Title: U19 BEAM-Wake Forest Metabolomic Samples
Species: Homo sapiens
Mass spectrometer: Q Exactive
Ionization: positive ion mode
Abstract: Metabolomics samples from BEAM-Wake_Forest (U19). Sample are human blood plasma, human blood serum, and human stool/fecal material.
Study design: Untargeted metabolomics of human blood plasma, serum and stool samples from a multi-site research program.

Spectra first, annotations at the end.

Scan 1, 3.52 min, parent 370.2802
89.060,999 [C4H9O2+];145.123,470 [C8H17O2+];101.096,211 [C6H13O+];57.070,153 [C4H9+];133.086,146 [C6H13O3+];131.107,133 [C7H15O2+];55.055,118 [C4H7+];353.254,106 [C17H37O7+];
189.149,84 [C10H21O3+];90.063,65
Scan 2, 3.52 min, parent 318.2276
215.128,999 [C11H19O4+];133.101,419 [C10H13+];283.190,314 [C16H27O4+];151.112,244 [C10H15O+];197.118,128;109.101,87 [C8H13+];179.107,85;216.131,69;
107.086,58 [C8H11+];161.096,51 [C11H13O+]
Scan 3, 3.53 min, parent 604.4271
89.060,999 [C4H9O2+];59.050,752 [C3H7O+];103.075,484 [C5H11O2+];147.102,338 [C7H15O3+];133.086,328 [C6H13O3+];101.060,179 [C5H9O2+];117.055,90 [C5H9O3+];87.044,86 [C4H7O2+];
161.117,60 [C8H17O3+];131.071,58 [C6H11O3+]
Scan 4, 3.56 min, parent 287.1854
125.096,999 [C8H13O+];287.186,930 [precursor];97.101,852 [C7H13+];229.144,589 [C12H21O4+];189.113,420 [C9H17O4+];171.102,321 [C9H15O3+];107.086,283 [C8H11+];83.086,257 [C6H11+];
67.055,220 [C5H7+];55.055,189 [C4H7+]
Scan 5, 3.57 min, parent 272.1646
167.086,999 [C13H11+];88.076,174 [C4H10NO+];168.089,138;123.081,93 [C8H11O+];255.159,61;95.086,57 [C7H11+];81.070,51 [C6H9+];183.081,51 [C13H11O+];
187.097,48;151.075,48 [C9H11O2+]
Scan 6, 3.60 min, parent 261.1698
175.097,999 [C8H15O4+];83.086,765 [C6H11+];243.159,525 [C13H23O4+];157.086,419 [C8H13O3+];111.081,369 [C7H11O+];69.070,315 [C5H9+];55.055,150 [C4H7+];244.162,113;
129.091,99 [C7H13O2+];139.076,97 [C8H11O2+]
Scan 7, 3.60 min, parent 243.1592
243.159,999 [precursor];69.070,846 [C5H9+];83.086,647 [C6H11+];175.097,605 [C8H15O4+];121.101,591 [C9H13+];139.112,499 [C9H15O+];157.086,320 [C8H13O3+];111.081,282 [C7H11O+];
81.070,278 [C6H9+];55.055,227 [C4H7+]
Scan 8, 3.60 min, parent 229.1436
229.144,999 [precursor];83.086,753 [C6H11+];195.138,557;111.081,498 [C7H11O+];111.044,329 [C6H7O2+];189.113,292 [C9H17O4+];128.951,280;69.070,277 [C5H9+];
55.055,236 [C4H7+];125.096,214 [C8H13O+]
Scan 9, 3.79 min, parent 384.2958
89.060,999 [C4H9O2+];59.050,975 [C3H7O+];103.075,365 [C5H11O2+];101.096,307 [C6H13O+];57.070,291 [C4H9+];159.138,264 [C9H19O2+];133.086,250 [C6H13O3+];55.055,205 [C4H7+];
145.123,155 [C8H17O2+];87.080,148 [C5H11O+]
Scan 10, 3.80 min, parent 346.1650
60.045,999 [C2H6NO+];195.081,440 [C14H11O+];121.065,215 [C8H9O+];171.089,195;329.211,192;169.110,191;207.081,136;281.117,116 [C18H17O3+];
225.091,103 [C15H13O2+];211.076,98 [C14H11O2+]
Scan 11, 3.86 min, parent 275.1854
257.175,999 [C14H25O4+];125.096,763 [C8H13O+];189.113,663 [C9H17O4+];97.101,580 [C7H13+];171.102,524 [C9H15O3+];69.070,374 [C5H9+];258.178,171;107.086,163 [C8H11+];
83.086,149 [C6H11+];55.055,121 [C4H7+]
Scan 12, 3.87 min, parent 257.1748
257.175,999 [precursor];69.070,796 [C5H9+];125.096,613 [C8H13O+];97.101,537 [C7H13+];189.113,407 [C9H17O4+];171.102,286 [C9H15O3+];83.086,154 [C6H11+];107.086,145 [C8H11+];
55.055,143 [C4H7+];221.154,77 [C14H21O2+]

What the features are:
1 (370.2802): Ion C17H40NO7+, likely [M+NH4]+ of C17H36O7; structure open. Likely class: Organooxygen compounds.
Chance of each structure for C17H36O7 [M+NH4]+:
  12% CCCCOCCOCCOCCCOCCOCCOCCO (in silico)
  5% CCCCOCCOCCOCCOCCCOCCOCCO (in silico)
  3% CCCCCOCCOCCOCCOCCOCCOCCO
  80% none of these
2 (318.2276): Ion C16H32NO5+, likely [M+NH4]+ of C16H28O5; structure open.
3 (604.4271): Ion C28H62NO12+, likely [M+NH4]+ of C28H58O12; structure open.
4 (287.1854): Ion formula probably C15H27O5+.
5 (272.1646): Ion formula C17H22NO2+; adduct and structure open.
Chance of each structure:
  16% Diphenhydramine-N-oxide, C[N+](C)([O-])CCOC(c1ccccc1)c1ccccc1 as [M+H]+
  10% (4-phenylphenyl)methyl butanoate, CCCC(=O)OCc1ccc(-c2ccccc2)cc1 as [M+NH4]+
  74% none of these
6 (261.1698): Ion C13H25O5+, likely [M+H]+ of C13H24O5; structure open.
Chance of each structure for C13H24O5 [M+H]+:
  12% CC(C)(CO)COC(=O)CCCCCCC(=O)O (in silico)
  6% 8-(5-hydroxypentoxy)-8-oxooctanoic acid, O=C(O)CCCCCCC(=O)OCCCCCO
  82% none of these
7 (243.1592): Ion formula C13H23O4+; adduct and structure open.
8 (229.1436): Ion formula C12H21O4+; adduct and structure open.
9 (384.2958): Ion C18H42NO7+, likely [M+NH4]+ of C18H38O7; structure open. Likely class: Organooxygen compounds.
Chance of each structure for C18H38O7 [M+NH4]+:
  7% CCCCOCCCOCCOCCOCCOCCOCCOC (in silico)
  6% CCCCCOCCOCCOCCOCCOCCOCCOC
  87% none of these
10 (346.1650): Ion C19H24NO5+, likely [M+H]+ of C19H23NO5; structure open.
11 (275.1854): Ion C14H27O5+, likely [M+H]+ of C14H26O5; structure open. Likely class: Hydroxy acids and derivatives.
Chance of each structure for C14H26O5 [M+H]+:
  30% neopentyl glycol azelate, CC(C)(CO)COC(=O)CCCCCCCC(=O)O
  9% 9-(5-hydroxypentoxy)-9-oxononanoic acid, O=C(O)CCCCCCCC(=O)OCCCCCO
  61% none of these
12 (257.1748): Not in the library, but it fragments like Azelaic acid (O=C(O)CCCCCCCC(=O)O) offset by +68.0626 = +C5H8. 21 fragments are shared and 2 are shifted. Formula C14H24O4, [M+H]+. The scaffold is a hypothesis. May be an in-source fragment of 11.
